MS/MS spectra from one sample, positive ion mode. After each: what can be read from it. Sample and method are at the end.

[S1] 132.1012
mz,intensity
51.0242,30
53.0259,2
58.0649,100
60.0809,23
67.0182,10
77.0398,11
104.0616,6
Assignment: Ion formula C6H14NO2+; adduct and structure open. Estimated probability 1.00. Retention time: 4.1 min.
Possible structures (probability): Alanine betaine, CC(C(=O)[O-])[N+](C)(C)C as [M+H]+ 28%; (2-methoxy-2-oxoethyl)-trimethylazanium, COC(=O)C[N+](C)(C)C as [M]+ 6%; Beta-alanine betaine, C[N+](C)(C)CCC(=O)[O-] as [M+H]+ 5%; (3-hydroxy-2-oxopropyl)-trimethylazanium, C[N+](C)(C)CC(=O)CO as [M]+ 3%; something else 58%
Assigned peaks: 67.0182 C4H3O+ (C2H11NO lost); 60.0809 C3H10N+ (C3H4O2 lost); 58.0649 C3H8N+ (C3H6O2 lost); 51.0242 C4H3+ (C2H11NO2 lost)

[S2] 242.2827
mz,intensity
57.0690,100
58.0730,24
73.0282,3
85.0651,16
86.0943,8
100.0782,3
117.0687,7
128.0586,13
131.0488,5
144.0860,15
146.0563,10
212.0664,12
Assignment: Ion formula C16H36N+; adduct and structure open. Likely class: Organonitrogen compounds. Estimated probability 0.92. Retention time: 4.2 min.
Assigned peaks: 86.0943 C5H12N+; 57.0690 C4H9+

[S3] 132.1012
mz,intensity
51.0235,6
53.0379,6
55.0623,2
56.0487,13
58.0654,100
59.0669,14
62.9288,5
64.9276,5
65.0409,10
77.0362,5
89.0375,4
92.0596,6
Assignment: Ion formula C6H14NO2+; adduct and structure open. Estimated probability 1.00. Retention time: 4.2 min.
Possible structures (probability): Beta-alanine betaine, C[N+](C)(C)CCC(=O)[O-] as [M]+ 26%; Alanine betaine, CC(C(=O)[O-])[N+](C)(C)C as [M+H]+ 6%; (3-hydroxy-2-oxopropyl)-trimethylazanium, C[N+](C)(C)CC(=O)CO as [M]+ 6%; (2-methoxy-2-oxoethyl)-trimethylazanium, COC(=O)C[N+](C)(C)C as [M]+ 4%; something else 58%
Assigned peaks: 58.0654 C3H8N+ (C3H6O2 lost); 56.0487 C3H6N+ (C3H8O2 lost); 53.0379 C4H5+ (C2H9NO2 lost); 51.0235 C4H3+ (C2H11NO2 lost)

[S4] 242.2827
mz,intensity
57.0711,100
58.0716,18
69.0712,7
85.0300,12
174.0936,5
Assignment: Ion formula C16H36N+; adduct and structure open. Estimated probability 1.00. Retention time: 4.2 min.
Assigned peaks: 69.0712 C5H9+; 57.0711 C4H9+

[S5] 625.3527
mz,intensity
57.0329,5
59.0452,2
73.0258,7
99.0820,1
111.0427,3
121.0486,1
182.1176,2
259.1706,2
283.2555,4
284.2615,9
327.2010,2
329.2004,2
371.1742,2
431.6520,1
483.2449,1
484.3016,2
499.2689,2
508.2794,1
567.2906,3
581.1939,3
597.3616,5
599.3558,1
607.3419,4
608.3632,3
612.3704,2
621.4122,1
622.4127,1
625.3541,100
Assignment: C38H46FN4O3+ fits the precursor and fragments; [M+H]+ of C38H45FN4O3. Structure not assigned. Retention time: 4.6 min.
Assigned peaks: 625.3541 C38H46FN4O3+ precursor; 607.3419 C38H44FN4O2+ (H2O lost); 597.3616 C37H46FN4O2+ (CO lost); 283.2555 C17H32FN2+; 111.0427 C6H7O2+; 99.0820 C6H11O+; 57.0329 C3H5O+

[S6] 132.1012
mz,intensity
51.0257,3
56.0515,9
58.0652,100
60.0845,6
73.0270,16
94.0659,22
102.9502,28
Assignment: Ion formula C6H14NO2+; adduct and structure open. Estimated probability 1.00. Retention time: 4.6 min.
Possible structures (probability): (2-hydroxy-3-oxopropyl)-trimethylazanium, C[N+](C)(C)CC(O)C=O as [M]+ 4%; acetyloxymethyl(trimethyl)azanium, CC(=O)OC[N+](C)(C)C as [M]+ 4%; Beta-alanine betaine, C[N+](C)(C)CCC(=O)[O-] as [M]+ 4%; something else 88%
Assigned peaks: 73.0270 C3H5O2+ (C3H9N lost); 58.0652 C3H8N+ (C3H6O2 lost)

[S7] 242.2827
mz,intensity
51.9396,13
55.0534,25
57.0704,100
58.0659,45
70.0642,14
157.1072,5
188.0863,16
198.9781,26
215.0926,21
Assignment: Ion formula C16H36N+; adduct and structure open. Likely class: Organonitrogen compounds. Estimated probability 1.00. Retention time: 4.6 min.
Assigned peaks: 58.0659 C3H8N+; 57.0704 C4H9+; 55.0534 C4H7+

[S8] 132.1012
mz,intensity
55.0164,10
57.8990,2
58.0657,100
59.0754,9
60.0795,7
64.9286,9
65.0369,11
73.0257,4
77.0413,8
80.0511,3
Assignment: Ion formula C6H14NO2+; adduct and structure open. Estimated probability 1.00. Retention time: 4.8 min.
Possible structures (probability): Alanine betaine, CC(C(=O)[O-])[N+](C)(C)C as [M+H]+ 27%; (2-methoxy-2-oxoethyl)-trimethylazanium, COC(=O)C[N+](C)(C)C as [M]+ 6%; Beta-alanine betaine, C[N+](C)(C)CCC(=O)[O-] as [M+H]+ 5%; (3-hydroxy-2-oxopropyl)-trimethylazanium, C[N+](C)(C)CC(=O)CO as [M]+ 3%; something else 59%
Assigned peaks: 65.0369 C5H5+ (CH9NO2 lost); 60.0795 C3H10N+ (C3H4O2 lost); 58.0657 C3H8N+ (C3H6O2 lost); 55.0164 C3H3O+ (C3H11NO lost)

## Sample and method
Organisms in the study include: Scopulariopsis sp, Beauveria sp.
Acquired on: 6545 Quadrupole Time-of-Flight
Study design: Extracts of many fungi co-isolated from a mullet fish gut were compared by GNPS molecular networking to find producers of scopularide lipodepsipeptides. The runs are extracts of different fungal isolates, with no replicated comparison groups.
Strain: CMB-F112
Material: fungal culture extract
Extract: ethyl acetate
Title: FISH LIBRARY Lipodepsipeptides
MassIVE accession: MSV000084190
